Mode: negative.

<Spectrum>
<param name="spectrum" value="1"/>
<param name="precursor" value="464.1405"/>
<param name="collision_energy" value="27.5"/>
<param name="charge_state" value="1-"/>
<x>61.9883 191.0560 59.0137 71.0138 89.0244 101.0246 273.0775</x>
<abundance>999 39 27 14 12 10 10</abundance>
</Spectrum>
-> Formula only (level 4): ion C18H26NO13-; adduct uncertain.

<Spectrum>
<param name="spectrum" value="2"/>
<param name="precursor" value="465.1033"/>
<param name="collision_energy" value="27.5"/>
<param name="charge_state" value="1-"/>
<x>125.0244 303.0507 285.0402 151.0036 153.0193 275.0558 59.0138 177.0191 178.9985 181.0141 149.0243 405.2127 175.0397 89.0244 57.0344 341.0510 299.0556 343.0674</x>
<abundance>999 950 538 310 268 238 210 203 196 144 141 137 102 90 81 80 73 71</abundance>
<ion>"C6H5O3-" "C15H11O7-" "C15H9O6-" "" "C7H5O4-" "C14H11O6-" "" "C9H5O4-" "" "C8H5O5-" "C8H5O3-" "" "C10H7O3-" "" "C3H5O-" "C14H13O10-" "C16H11O6-" "C14H15O10-"</ion>
</Spectrum>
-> Taxifolin 7-glucoside, C21H22O12, [M-H]-, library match (level 2). SMILES O=C1c2c(O)cc(OC3OC(CO)C(O)C(O)C3O)cc2OC(c2ccc(O)c(O)c2)C1O Isomers are not excluded. (Flavonoids).

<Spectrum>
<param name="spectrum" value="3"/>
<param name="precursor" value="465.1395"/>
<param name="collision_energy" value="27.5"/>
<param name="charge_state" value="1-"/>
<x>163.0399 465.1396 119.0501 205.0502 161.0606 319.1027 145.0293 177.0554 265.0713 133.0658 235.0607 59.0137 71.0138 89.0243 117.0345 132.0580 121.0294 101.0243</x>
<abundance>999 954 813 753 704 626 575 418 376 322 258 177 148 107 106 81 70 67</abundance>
<ion>"C9H7O3-" "precursor" "C8H7O-" "C11H9O4-" "C10H9O2-" "C13H19O9-" "C9H5O2-" "C10H9O3-" "C13H13O6-" "C9H9O-" "C12H11O5-" "C2H3O2-" "C3H3O2-" "C3H5O3-" "C8H5O-" "" "C7H5O2-" "C4H5O3-"</ion>
</Spectrum>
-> Ion C22H25O11-, likely [M-H]- of C22H26O11; structure open. (p = 0.98).

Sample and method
Source given for the study: Salix chienii
Instrument: Q Exactive
Project: Reference metabolome of Salix chienii, several tissues, redundant spectra removed
